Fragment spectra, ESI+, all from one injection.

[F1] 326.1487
{"mz_array": [151.090, 155.018, 167.061, 171.012, 185.071, 186.071, 194.066, 195.055, 212.079, 213.064, 214.065, 224.075, 237.094, 280.143, 281.147, 283.155, 326.145], "intensity_array": [3, 3, 20, 16, 100, 16, 4, 4, 3, 41, 4, 3, 3, 55, 14, 3, 7], "annotation": ["", "", "", "", "C11H9N2O+", "", "", "", "", "", "", "", "", "C17H18N3O+ loss of CH2O2", "", "", "C18H20N3O3+ (precursor)"]}
Annotation: Likely formula C18H19N3O3 ([M+H]+, ion C18H20N3O3+). Estimated probability 0.97. It comes off at 529 s.
Possible structures for C18H19N3O3 [M+H]+ (probability): CC(C)CC(NC(=O)c1cc2c(cn1)[nH]c1ccccc12)C(=O)O (51%) | CCC(C)C(NC(=O)c1cc2c(cn1)[nH]c1ccccc12)C(=O)O (7%) | none of these (42%)

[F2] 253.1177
{"mz_array": [112.039, 121.046, 122.025, 139.051, 140.034, 141.040, 151.049, 165.063, 189.102, 207.112, 208.114], "intensity_array": [75, 4, 6, 6, 60, 5, 24, 5, 10, 100, 10], "annotation": ["C5H6NO2+", "", "", "", "C6H6NO3+", "", "C7H7N2O2+", "", "C11H13N2O+ loss of CH2O2 + H2O", "C11H15N2O2+ loss of CH2O2", ""]}
Annotation: Likely formula C12H16N2O4 ([M+H]+, ion C12H17N2O4+). Estimated probability 0.99. It comes off at 474 s.
Possible structures for C12H16N2O4 [M+H]+ (probability): CC(C)CC(NC(=O)c1cccc(=O)[nH]1)C(=O)O (7%) | CC(C)CC(NC(=O)c1ncccc1O)C(=O)O (in silico) (5%) | CCC(C)C(NC(=O)c1ncccc1O)C(=O)O (3%) | none of these (85%)

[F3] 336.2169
{"mz_array": [110.076, 119.049, 120.056, 120.081, 123.043, 124.048, 136.075, 137.079, 147.042, 159.091, 165.055, 166.059, 182.080, 188.073, 251.082, 334.196], "intensity_array": [3, 16, 4, 4, 33, 4, 100, 11, 9, 5, 47, 6, 28, 6, 3, 3], "annotation": ["", "C8H7O+", "", "", "C7H7O2+", "", "C8H10NO+ tyrosine immonium", "", "", "", "C9H9O3+ (*C(Cc1ccc(O)cc1)C(=O)O)", "", "C9H12NO3+ (*NC(Cc1ccc(O)cc1)C(=O)O)", "", "", ""]}
Annotation: [M+H]+, C19H29NO4, CCCCCCCCCC(=O)NC(Cc1ccc(O)cc1)C(=O)O, C10:0 N-Acyl Tyrosine [level 2]. It comes off at 491 s.

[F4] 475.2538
{"mz_array": [110.071, 116.070, 120.080, 126.055, 129.102, 136.075, 155.082, 167.081, 169.133, 170.136, 171.076, 183.149, 185.092, 197.128, 198.131, 217.132, 223.154, 233.127, 234.130, 244.128, 244.165, 261.123, 262.123, 279.133, 280.136, 360.191, 376.185, 475.255], "intensity_array": [7, 21, 5, 4, 8, 40, 4, 6, 39, 4, 4, 4, 5, 55, 6, 4, 3, 100, 13, 4, 9, 49, 7, 33, 5, 10, 15, 8], "annotation": ["C5H8N3+", "C5H10NO2+", "C8H10N+", "C6H8NO2+", "C6H13N2O+", "C8H10NO+", "", "C8H11N2O2+", "C9H17N2O+", "", "", "", "C8H13N2O3+", "C10H17N2O2+", "", "", "", "C13H17N2O2+", "", "", "C11H22N3O3+", "C14H17N2O3+", "", "C14H19N2O4+", "", "C19H26N3O4+", "C19H26N3O5+ loss of C5H9NO", "C24H35N4O6+ (precursor)"]}
Annotation: Likely formula C24H34N4O6 ([M+H]+, ion C24H35N4O6+). Estimated probability 1.00. It comes off at 245 s.
Possible structures for C24H34N4O6 [M+H]+ (probability): CC(C)C(N)C(=O)N1CCCC1C(=O)NC(Cc1ccc(O)cc1)C(=O)N1CCCC1C(=O)O (in silico) (19%) | none of these (81%)

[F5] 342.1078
{"mz_array": [181.075, 199.085, 200.091, 209.072, 210.070, 227.080, 228.086], "intensity_array": [34, 100, 12, 5, 4, 33, 4], "annotation": ["C12H9N2+", "C12H11N2O+", "", "", "", "", ""]}
Annotation: Likely formula C17H15N3O5 ([M+H]+, ion C17H16N3O5+). Estimated probability 0.96. It comes off at 500 s.
Possible structures for C17H15N3O5 [M+H]+ (probability): Cc1nc(C(=O)NC(CC(=O)O)C(=O)O)cc2c1[nH]c1ccccc12 (in silico) (22%) | none of these (78%)

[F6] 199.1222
{"mz_array": [104.049, 105.070, 108.066, 115.055, 116.059, 117.060, 118.066, 121.075, 122.081, 124.113, 128.061, 129.069, 130.074, 139.086, 140.091, 141.071, 143.071, 144.079, 154.071, 155.059, 156.082, 157.087, 158.096, 167.072, 168.076, 169.074, 170.090, 181.087, 182.095, 183.091, 184.099, 185.102, 197.106, 199.122], "intensity_array": [1, 1, 1, 2, 1, 1, 1, 9, 2, 1, 5, 5, 1, 9, 1, 1, 3, 1, 1, 2, 1, 1, 2, 5, 1, 1, 1, 1, 3, 16, 12, 1, 5, 100], "annotation": ["C7H6N+ loss of C6H9N", "C8H9+ loss of C5H6N2", "", "", "", "", "C8H8N+ loss of C5H7N", "C7H9N2+ loss of C6H6", "", "", "C10H8+•", "C10H9+ loss of C3H6N2", "", "", "", "", "", "C10H10N+ loss of C3H5N", "", "", "", "", "C11H12N+ loss of C2H3N", "C12H9N+•", "", "", "", "", "", "C12H11N2+ loss of CH4", "C12H12N2+•", "", "", "C13H15N2+ (precursor)"]}
Annotation: Likely formula C13H14N2 ([M+H]+, ion C13H15N2+). Estimated probability 0.95. It comes off at 426 s.
Possible structures for C13H14N2 [M+H]+ (probability): 3-benzyl-2,5-dimethylpyrazine, Cc1cnc(C)c(Cc2ccccc2)n1 (15%) | 2-benzyl-3,5-dimethylpyrazine, Cc1cnc(Cc2ccccc2)c(C)n1 (7%) | 5-benzyl-2,3-dimethylpyrazine, Cc1ncc(Cc2ccccc2)nc1C (7%) | none of these (71%)

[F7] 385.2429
{"mz_array": [110.071, 120.080, 127.086, 128.089, 129.101, 136.077, 155.081, 156.083, 169.133, 183.149, 211.143, 215.138, 216.142, 226.155, 231.169, 240.170, 244.164, 253.165, 263.139, 268.169, 270.193, 272.160, 287.218], "intensity_array": [6, 7, 87, 5, 11, 3, 100, 7, 5, 16, 8, 57, 5, 3, 3, 7, 4, 10, 5, 8, 4, 13, 7], "annotation": ["C5H8N3+", "C8H10N+", "C6H11N2O+", "", "C6H13N2O+", "", "C7H11N2O2+", "", "C9H17N2O+", "C10H19N2O+", "C11H19N2O2+", "C10H19N2O3+", "", "", "", "C12H22N3O2+", "", "C12H21N4O2+", "", "", "", "C12H22N3O4+", ""]}
Annotation: Likely formula C18H32N4O5 ([M+H]+, ion C18H33N4O5+). Class: Polypeptides. Estimated probability 0.95. It comes off at 246 s.

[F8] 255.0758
{"mz_array": [154.067, 181.076, 182.077, 209.070, 227.081, 228.084, 255.073], "intensity_array": [6, 62, 9, 38, 100, 16, 7], "annotation": ["", "C12H9N2+ loss of C2H2O3", "", "C13H9N2O+ loss of CH2O2", "C13H11N2O2+ loss of CO", "", "C14H11N2O3+ (precursor)"]}
Annotation: Likely formula C14H10N2O3 ([M+H]+, ion C14H11N2O3+). Estimated probability 1.00. It comes off at 420 s.
Possible structures for C14H10N2O3 [M+H]+ (probability): 9H-Pyrido(3,4-b)indole-3-carboxylic acid, 1-acetyl-, CC(=O)c1nc(C(=O)O)cc2c1[nH]c1ccccc12 (15%) | O=C(O)c1cc2c([nH]c3ccccc32)c(C=CO)n1 (in silico) (10%) | none of these (75%)

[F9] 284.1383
{"mz_array": [130.065, 131.068, 132.080, 159.092, 170.060], "intensity_array": [100, 10, 3, 5, 10], "annotation": ["C9H8N+ indolylmethyl (quinolinium)", "", "C9H10N+ (*Cc1c[nH]c2ccccc12)", "C10H11N2+ tryptophan immonium", "C11H8NO+"]}
Annotation: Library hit: cyclo(L-Trp-L-Pro); C16H17N3O2; [M+H]+; O=C1NC(Cc2c[nH]c3ccccc23)C(=O)N2CCCC12. A positional isomer or stereoisomer could give the same spectrum. It comes off at 322 s.

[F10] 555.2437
{"mz_array": [120.081, 129.102, 136.075, 229.154, 244.128, 245.112, 246.115, 283.143], "intensity_array": [14, 3, 21, 4, 4, 100, 12, 12], "annotation": ["C8H10N+", "", "C8H10NO+", "", "", "C10H17N2O5+", "", "C17H19N2O2+"]}
Annotation: The ion is C28H35N4O8+. Estimated probability 1.00. It comes off at 249 s.

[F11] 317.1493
{"mz_array": [118.065, 123.082, 129.997, 130.064, 132.080, 142.062, 143.042, 143.070, 144.077, 146.060, 147.070, 154.058, 159.091, 160.073, 160.095, 167.124, 170.058, 176.040, 177.127, 177.165, 183.094, 184.060, 185.070, 187.086, 188.070, 189.074, 201.101, 205.096, 213.117, 253.133, 265.005, 271.146, 273.133, 275.089, 315.177], "intensity_array": [6, 5, 5, 48, 14, 10, 5, 5, 15, 32, 5, 6, 67, 6, 7, 7, 26, 6, 5, 4, 5, 9, 9, 9, 100, 11, 15, 7, 5, 9, 5, 10, 5, 5, 14], "annotation": ["C8H8N+", "", "", "C9H8N+", "C9H10N+", "", "", "C7H11O3+", "", "C9H8NO+", "", "", "C10H11N2+", "", "", "", "C8H10O4+•", "", "C12H17O+", "", "", "C8H10NO4+", "C11H9N2O+", "C11H11N2O+", "C11H10NO2+", "", "C12H13N2O+", "C11H13N2O2+", "", "C16H17N2O+ loss of CH2O2 + H2O", "", "", "", "", ""]}
Annotation: Likely formula C17H20N2O4 ([M+H]+, ion C17H21N2O4+). Estimated probability 0.93. It comes off at 492 s.
Possible structures for C17H20N2O4 [M+H]+ (probability): CCC(C)C(=O)C(=O)NC(Cc1c[nH]c2ccccc12)C(=O)O (18%) | CC(C)CC(=O)C(=O)NC(Cc1c[nH]c2ccccc12)C(=O)O (in silico) (9%) | none of these (73%)

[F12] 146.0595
{"mz_array": [117.057, 118.065, 119.067, 146.061], "intensity_array": [83, 100, 10, 4], "annotation": ["C8H7N+•", "C8H8N+ loss of CO", "", "C9H8NO+ (precursor)"]}
Annotation: The ion is C9H8NO+. Estimated probability 1.00. It comes off at 342 s.

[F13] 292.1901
{"mz_array": [103.054, 120.080, 121.085, 130.067, 131.050, 158.058, 166.087, 201.102, 249.160], "intensity_array": [7, 100, 11, 3, 3, 4, 10, 3, 4], "annotation": ["C8H7+", "C8H10N+ phenylalanine immonium", "", "", "C9H7O+", "", "", "", ""]}
Annotation: Phe-C8:0, C17H25NO3, [M+H]+, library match (level 2). SMILES CCCCCCCC(=O)NC(Cc1ccccc1)C(=O)O. It comes off at 509 s.

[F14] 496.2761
{"mz_array": [116.071, 120.080, 130.065, 136.076, 155.081, 183.076, 183.148, 184.072, 184.151, 185.055, 211.143, 217.132, 226.083, 229.154, 230.077, 233.128, 235.143, 238.118, 240.169, 243.109, 245.128, 247.104, 248.138, 252.134, 261.122, 263.138, 266.113, 337.223, 338.224, 341.109, 351.202, 352.204, 358.136, 365.217, 399.201, 443.156], "intensity_array": [84, 17, 11, 88, 44, 12, 100, 9, 11, 15, 16, 51, 9, 11, 33, 30, 28, 9, 11, 10, 40, 21, 11, 16, 12, 12, 59, 37, 8, 10, 48, 10, 35, 18, 22, 10], "annotation": ["C5H10NO2+", "C8H10N+", "C9H8N+", "C8H10NO+", "C7H11N2O2+", "C8H11N2O3+", "C10H19N2O+", "C7H10N3O3+", "", "C7H9N2O4+", "C11H19N2O2+", "C13H17N2O+", "", "C11H21N2O3+", "C8H12N3O5+", "C13H17N2O2+", "C13H19N2O2+", "C11H16N3O3+", "C12H22N3O2+", "C9H15N4O4+", "C14H17N2O2+", "", "C13H18N3O2+", "C12H18N3O3+", "C14H17N2O3+", "C14H19N2O3+", "C12H16N3O4+", "C17H29N4O3+", "", "C13H17N4O7+", "C17H27N4O4+", "", "C13H20N5O7+", "C18H29N4O4+", "C21H27N4O4+ loss of C2H11NO3", ""]}
Annotation: Likely formula C23H37N5O7 ([M+H]+, ion C23H38N5O7+). Estimated probability 0.96. It comes off at 307 s.
Possible structures for C23H37N5O7 [M+H]+ (probability): CCC(C)C(NC(=O)C1CCCN1C(=O)CNC(=O)C1CCC(=O)N1)C(=O)NC(C(=O)O)C(C)C (in silico) (8%) | CC(C)CC(NC(=O)C1CCCN1C(=O)CNC(=O)C1CCC(=O)N1)C(=O)NC(C(=O)O)C(C)C (in silico) (5%) | none of these (87%)

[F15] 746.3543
{"mz_array": [129.102, 147.113, 167.081, 171.075, 217.133, 218.136, 226.154, 233.095, 244.165, 245.127, 245.167, 259.075, 261.089, 292.128, 328.132, 356.126, 358.142, 391.232, 411.201, 475.202, 488.285, 489.289, 682.356, 683.360, 684.363, 730.359, 746.354], "intensity_array": [5, 7, 4, 4, 43, 6, 15, 6, 100, 10, 10, 10, 12, 4, 4, 5, 6, 6, 4, 6, 27, 7, 41, 16, 4, 5, 55], "annotation": ["C6H13N2O+", "C6H15N2O2+", "", "", "C13H17N2O+", "", "C11H20N3O2+", "", "C11H22N3O3+", "C12H15N5O+•", "", "", "", "C14H18N3O4+", "", "", "", "", "", "", "", "", "", "", "", "", "C35H52N7O9S+ (precursor)"]}
Annotation: Likely formula C35H51N7O9S ([M+H]+, ion C35H52N7O9S+). Estimated probability 0.95. It comes off at 248 s.
Possible structures for C35H51N7O9S [M+H]+ (probability): CS(=O)CCC(NC(=O)C1CCC(=O)N1)C(=O)N1CCCC1C(=O)NC(Cc1ccccc1)C(=O)N1CCCC1C(=O)NC(CCCCN)C(=O)O (in silico) (20%) | none of these (80%)

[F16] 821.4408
{"mz_array": [127.087, 155.081, 169.133, 170.136, 197.127, 215.138, 216.141, 272.160, 273.163, 310.212, 338.133, 339.136, 339.237, 367.233, 385.244, 386.247, 391.197, 409.207, 410.209, 419.193, 437.202, 438.205, 439.208, 522.292, 550.286, 551.290, 581.366, 582.368, 607.308, 608.312], "intensity_array": [4, 12, 57, 5, 12, 100, 10, 39, 5, 9, 45, 8, 4, 11, 31, 7, 3, 55, 11, 3, 98, 21, 3, 7, 34, 11, 20, 6, 24, 8], "annotation": ["C6H11N2O+", "C7H11N2O2+", "C9H17N2O+", "", "C10H17N2O2+", "C10H19N2O3+", "", "C12H22N3O4+", "", "C16H28N3O3+", "C15H20N3O6+", "", "", "", "", "", "", "", "", "", "", "", "", "", "C26H40N5O8+", "", "", "", "", ""]}
Annotation: Likely formula C38H60N8O12 ([M+H]+, ion C38H61N8O12+). Estimated probability 0.93. It comes off at 329 s.
Possible structures for C38H60N8O12 [M+H]+ (probability): CC(C)CC(NC(=O)C(NC(=O)C1CCCN1C(=O)C(CCC(=O)O)NC(=O)C1CCC(=O)N1)C(C)C)C(=O)NCC(=O)N1CCCC1C(=O)NC(C(=O)O)C(C)C (in silico) (20%) | none of these (80%)

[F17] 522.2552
{"mz_array": [120.080, 129.102, 136.075, 143.081, 143.118, 155.081, 171.076, 172.079, 189.086, 189.122, 193.096, 244.165, 302.170, 303.173], "intensity_array": [6, 6, 24, 22, 3, 4, 42, 3, 5, 16, 21, 4, 100, 14], "annotation": ["C8H10N+", "C6H13N2O+", "C8H10NO+", "C6H11N2O2+", "", "", "C7H11N2O3+", "", "C7H13N2O4+", "C8H17N2O3+", "C10H13N2O2+", "C11H22N3O3+", "C13H24N3O5+", ""]}
Annotation: Likely formula C24H35N5O8 ([M+H]+, ion C24H36N5O8+). Class: Carboxylic acids and derivatives. Estimated probability 0.97. It comes off at 251 s.

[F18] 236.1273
{"mz_array": [103.055, 120.080, 121.086, 166.085], "intensity_array": [11, 100, 5, 10], "annotation": ["C8H7+", "C8H10N+ phenylalanine immonium", "", "C9H12NO2+ (*NC(Cc1ccccc1)C(=O)O)"]}
Annotation: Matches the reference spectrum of Phe-C4:0. Formula C13H17NO3, ion [M+H]+, structure CCCC(=O)NC(Cc1ccccc1)C(=O)O. It comes off at 402 s.

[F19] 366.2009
{"mz_array": [112.037, 139.049, 140.035, 189.101, 207.112, 208.115, 268.130], "intensity_array": [4, 40, 13, 5, 100, 11, 3], "annotation": ["", "C6H7N2O2+", "", "", "C11H15N2O2+", "", ""]}
Annotation: Likely formula C18H27N3O5 ([M+H]+, ion C18H28N3O5+). Class: Carboxylic acids and derivatives. Estimated probability 0.96. It comes off at 461 s.

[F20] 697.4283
{"mz_array": [120.081, 126.055, 167.081, 183.150, 195.113, 197.164, 212.103, 217.132, 225.159, 229.153, 244.128, 245.125, 279.168, 342.181, 360.190, 376.221, 377.223, 440.249, 473.275, 474.278, 475.280], "intensity_array": [6, 4, 4, 4, 6, 8, 3, 8, 13, 25, 7, 13, 9, 8, 6, 19, 5, 4, 100, 29, 5], "annotation": ["C8H10N+", "", "", "", "C10H15N2O2+", "C11H21N2O+", "", "", "C12H21N2O2+", "C11H21N2O3+", "C10H18N3O4+", "", "", "C19H24N3O3+", "C19H26N3O4+", "C20H30N3O4+", "", "", "C25H37N4O5+", "", ""]}
Annotation: Likely formula C37H56N6O7 ([M+H]+, ion C37H57N6O7+). Estimated probability 0.94. It comes off at 383 s.

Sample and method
Source: Cutibacterium acnes
Instrument: maXis
Sample metadata: method: C18 reversed phase, ESI positive, maXis Q-TOF; material: culture supernatant XAD16 extract; strain: KPA171202; treatment: monoculture; setting: anaerobic culture; medium: BHI liquid medium
Title: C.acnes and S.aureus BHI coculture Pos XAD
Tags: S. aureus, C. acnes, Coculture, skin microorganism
